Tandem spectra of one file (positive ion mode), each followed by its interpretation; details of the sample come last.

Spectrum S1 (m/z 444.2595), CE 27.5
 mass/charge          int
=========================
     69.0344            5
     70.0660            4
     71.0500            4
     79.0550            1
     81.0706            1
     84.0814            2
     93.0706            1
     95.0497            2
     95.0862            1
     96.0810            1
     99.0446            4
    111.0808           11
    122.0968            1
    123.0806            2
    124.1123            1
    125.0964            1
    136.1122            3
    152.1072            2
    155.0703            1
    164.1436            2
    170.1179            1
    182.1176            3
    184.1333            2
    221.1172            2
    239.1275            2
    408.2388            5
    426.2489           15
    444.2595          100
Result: The ion is C22H38NO8+. Estimated probability 0.95.
Annotated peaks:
  444.2595: C22H38NO8+ precursor
  426.2489: C22H36NO7+ loss of H2O
  408.2388: C22H34NO6+ loss of 2 H2O
  239.1275: C13H19O4+
  221.1172: C13H17O3+
  184.1333: C10H18NO2+
  182.1176: C10H16NO2+
  170.1179: C9H16NO2+
  164.1436: C11H18N+
  155.0703: C8H11O3+
  152.1072: C9H14NO+
  136.1122: C9H14N+
  125.0964: C8H13O+
  124.1123: C8H14N+
  123.0806: C8H11O+
  122.0968: C8H12N+
  111.0808: C7H11O+
  99.0446: C5H7O2+
  96.0810: C6H10N+
  95.0862: C7H11+
  95.0497: C6H7O+
  93.0706: C7H9+
  84.0814: C5H10N+
  81.0706: C6H9+
  79.0550: C6H7+
  71.0500: C4H7O+
  70.0660: C4H8N+
  69.0344: C4H5O+

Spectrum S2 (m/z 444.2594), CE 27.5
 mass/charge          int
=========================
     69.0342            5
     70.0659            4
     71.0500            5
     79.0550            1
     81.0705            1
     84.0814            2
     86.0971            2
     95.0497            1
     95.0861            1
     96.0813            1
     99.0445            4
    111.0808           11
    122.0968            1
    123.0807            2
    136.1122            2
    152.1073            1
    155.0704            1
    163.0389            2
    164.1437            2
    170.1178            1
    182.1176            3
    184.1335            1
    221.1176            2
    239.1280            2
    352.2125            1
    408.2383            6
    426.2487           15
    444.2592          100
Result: The ion is C22H38NO8+. Estimated probability 0.95.
Annotated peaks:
  444.2592: C22H38NO8+ precursor
  426.2487: C22H36NO7+ loss of H2O
  408.2383: C22H34NO6+ loss of 2 H2O
  352.2125: C19H30NO5+ loss of C3H8O3
  239.1280: C13H19O4+
  221.1176: C13H17O3+
  184.1335: C10H18NO2+
  182.1176: C10H16NO2+
  170.1178: C9H16NO2+
  164.1437: C11H18N+
  163.0389: C9H7O3+
  155.0704: C8H11O3+
  152.1073: C9H14NO+
  136.1122: C9H14N+
  123.0807: C8H11O+
  122.0968: C8H12N+
  111.0808: C7H11O+
  99.0445: C5H7O2+
  96.0813: C6H10N+
  95.0861: C7H11+
  95.0497: C6H7O+
  86.0971: C5H12N+
  84.0814: C5H10N+
  81.0705: C6H9+
  79.0550: C6H7+
  71.0500: C4H7O+
  70.0659: C4H8N+
  69.0342: C4H5O+

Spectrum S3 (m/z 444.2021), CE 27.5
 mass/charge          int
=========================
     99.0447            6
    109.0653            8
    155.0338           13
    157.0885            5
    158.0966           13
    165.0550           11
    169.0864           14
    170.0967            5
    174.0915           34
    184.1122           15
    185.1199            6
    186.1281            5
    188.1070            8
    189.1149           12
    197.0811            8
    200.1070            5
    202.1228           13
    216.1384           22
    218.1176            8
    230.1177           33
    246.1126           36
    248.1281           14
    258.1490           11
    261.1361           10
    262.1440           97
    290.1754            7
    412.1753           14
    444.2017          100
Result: C24H30NO7+; most likely C24H29NO7 as [M+H]+. No structure assigned. Class: Organooxygen compounds. Estimated probability 0.88.
Annotated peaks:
  444.2017: C24H30NO7+ precursor
  412.1753: C23H26NO6+ loss of CH4O
  290.1754: C17H24NO3+
  262.1440: C15H20NO3+
  261.1361: C15H19NO3+•
  258.1490: C16H20NO2+
  248.1281: C14H18NO3+
  246.1126: C14H16NO3+
  230.1177: C14H16NO2+
  218.1176: C13H16NO2+
  216.1384: C14H18NO+
  202.1228: C13H16NO+
  200.1070: C13H14NO+
  197.0811: C10H13O4+
  189.1149: C12H15NO+•
  188.1070: C12H14NO+
  186.1281: C13H16N+
  184.1122: C13H14N+
  174.0915: C11H12NO+
  170.0967: C12H12N+
  169.0864: C9H13O3+
  165.0550: C9H9O3+
  158.0966: C11H12N+
  155.0338: C7H7O4+
  109.0653: C7H9O+
  99.0447: C5H7O2+

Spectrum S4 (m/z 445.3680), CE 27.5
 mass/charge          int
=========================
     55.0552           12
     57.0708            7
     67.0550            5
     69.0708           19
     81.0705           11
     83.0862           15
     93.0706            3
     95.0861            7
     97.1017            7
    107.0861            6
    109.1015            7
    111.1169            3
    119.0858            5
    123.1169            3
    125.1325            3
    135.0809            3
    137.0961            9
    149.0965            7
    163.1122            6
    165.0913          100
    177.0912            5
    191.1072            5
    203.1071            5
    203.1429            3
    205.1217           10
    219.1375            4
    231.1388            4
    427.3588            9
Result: The ion is C29H49O3+. Estimated probability 1.00.
Annotated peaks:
  427.3588: C29H47O2+ loss of H2O
  219.1375: C14H19O2+
  205.1217: C13H17O2+
  203.1071: C13H15O2+
  191.1072: C12H15O2+
  177.0912: C11H13O2+
  165.0913: C10H13O2+
  163.1122: C11H15O+
  149.0965: C10H13O+
  137.0961: C9H13O+
  119.0858: C9H11+
  109.1015: C8H13+
  107.0861: C8H11+
  97.1017: C7H13+
  95.0861: C7H11+
  83.0862: C6H11+
  81.0705: C6H9+
  69.0708: C5H9+
  67.0550: C5H7+
  57.0708: C4H9+
  55.0552: C4H7+

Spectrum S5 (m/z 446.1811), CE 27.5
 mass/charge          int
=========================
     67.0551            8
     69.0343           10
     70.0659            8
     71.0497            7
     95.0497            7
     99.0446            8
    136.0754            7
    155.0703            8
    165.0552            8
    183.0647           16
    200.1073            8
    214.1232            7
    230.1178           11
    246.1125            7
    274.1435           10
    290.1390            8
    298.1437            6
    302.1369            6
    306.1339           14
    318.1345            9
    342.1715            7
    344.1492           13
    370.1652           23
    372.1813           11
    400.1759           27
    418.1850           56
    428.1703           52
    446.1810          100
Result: The ion is C23H28NO8+. Estimated probability 1.00.
Annotated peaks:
  446.1810: C23H28NO8+ precursor
  428.1703: C23H26NO7+ loss of H2O
  418.1850: C22H28NO7+ loss of CO
  400.1759: C22H26NO6+ loss of CH2O2
  372.1813: C21H26NO5+ loss of C2H2O3
  370.1652: C21H24NO5+ loss of C2H4O3
  344.1492: C19H22NO5+
  318.1345: C17H20NO5+
  306.1339: C16H20NO5+
  302.1369: C14H22O7+•
  298.1437: C18H20NO3+
  290.1390: C16H20NO4+
  274.1435: C16H20NO3+
  246.1125: C14H16NO3+
  230.1178: C14H16NO2+
  214.1232: C14H16NO+
  200.1073: C13H14NO+
  183.0647: C9H11O4+
  165.0552: C9H9O3+
  155.0703: C8H11O3+
  136.0754: C8H10NO+
  99.0446: C5H7O2+
  95.0497: C6H7O+
  71.0497: C4H7O+
  70.0659: C4H8N+
  69.0343: C4H5O+
  67.0551: C5H7+

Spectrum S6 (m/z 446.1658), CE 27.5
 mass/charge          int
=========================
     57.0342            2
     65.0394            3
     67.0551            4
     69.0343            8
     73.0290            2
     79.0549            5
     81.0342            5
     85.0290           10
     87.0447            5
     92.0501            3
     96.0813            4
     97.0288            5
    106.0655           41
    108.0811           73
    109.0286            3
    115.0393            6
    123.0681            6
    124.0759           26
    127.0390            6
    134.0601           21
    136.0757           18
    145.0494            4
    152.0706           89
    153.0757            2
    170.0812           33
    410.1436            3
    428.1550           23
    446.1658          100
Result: The ion is C19H28NO11+. Estimated probability 0.99.
Annotated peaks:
  446.1658: C19H28NO11+ precursor
  428.1550: C19H26NO10+ loss of H2O
  170.0812: C8H12NO3+
  152.0706: C8H10NO2+
  136.0757: C8H10NO+
  134.0601: C8H8NO+
  127.0390: C6H7O3+
  124.0759: C7H10NO+
  115.0393: C5H7O3+
  108.0811: C7H10N+
  106.0655: C7H8N+
  97.0288: C5H5O2+
  96.0813: C6H10N+
  87.0447: C4H7O2+
  85.0290: C4H5O2+
  81.0342: C5H5O+
  79.0549: C6H7+
  69.0343: C4H5O+
  67.0551: C5H7+

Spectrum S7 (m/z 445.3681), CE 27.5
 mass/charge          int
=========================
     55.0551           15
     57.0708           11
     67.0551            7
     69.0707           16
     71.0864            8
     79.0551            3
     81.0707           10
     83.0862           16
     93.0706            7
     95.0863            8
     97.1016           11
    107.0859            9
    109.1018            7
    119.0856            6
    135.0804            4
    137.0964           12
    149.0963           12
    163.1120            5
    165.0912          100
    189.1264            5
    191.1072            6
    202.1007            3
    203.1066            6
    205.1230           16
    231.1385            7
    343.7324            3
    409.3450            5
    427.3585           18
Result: The ion is C29H49O3+. Estimated probability 1.00.
Annotated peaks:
  427.3585: C29H47O2+ loss of H2O
  231.1385: C15H19O2+
  205.1230: C13H17O2+
  203.1066: C13H15O2+
  191.1072: C12H15O2+
  165.0912: C10H13O2+
  163.1120: C11H15O+
  149.0963: C10H13O+
  137.0964: C9H13O+
  119.0856: C9H11+
  109.1018: C8H13+
  107.0859: C8H11+
  97.1016: C7H13+
  95.0863: C7H11+
  93.0706: C7H9+
  83.0862: C6H11+
  81.0707: C6H9+
  71.0864: C5H11+
  69.0707: C5H9+
  67.0551: C5H7+
  57.0708: C4H9+
  55.0551: C4H7+

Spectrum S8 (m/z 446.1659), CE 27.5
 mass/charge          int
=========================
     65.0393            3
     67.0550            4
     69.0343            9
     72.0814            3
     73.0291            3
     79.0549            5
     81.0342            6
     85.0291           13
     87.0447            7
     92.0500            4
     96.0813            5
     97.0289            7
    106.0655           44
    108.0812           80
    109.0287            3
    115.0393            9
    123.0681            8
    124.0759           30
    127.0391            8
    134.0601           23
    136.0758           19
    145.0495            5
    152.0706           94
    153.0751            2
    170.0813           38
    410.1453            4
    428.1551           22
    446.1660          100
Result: The ion is C19H28NO11+. Estimated probability 0.99.
Annotated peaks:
  446.1660: C19H28NO11+ precursor
  428.1551: C19H26NO10+ loss of H2O
  410.1453: C19H24NO9+ loss of 2 H2O
  170.0813: C8H12NO3+
  152.0706: C8H10NO2+
  145.0495: C6H9O4+
  136.0758: C8H10NO+
  134.0601: C8H8NO+
  127.0391: C6H7O3+
  124.0759: C7H10NO+
  115.0393: C5H7O3+
  108.0812: C7H10N+
  106.0655: C7H8N+
  97.0289: C5H5O2+
  96.0813: C6H10N+
  92.0500: C6H6N+
  87.0447: C4H7O2+
  85.0291: C4H5O2+
  81.0342: C5H5O+
  79.0549: C6H7+
  69.0343: C4H5O+
  67.0550: C5H7+

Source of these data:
Organism listed for the study: Stemona japonica
MS platform: Q Exactive
Data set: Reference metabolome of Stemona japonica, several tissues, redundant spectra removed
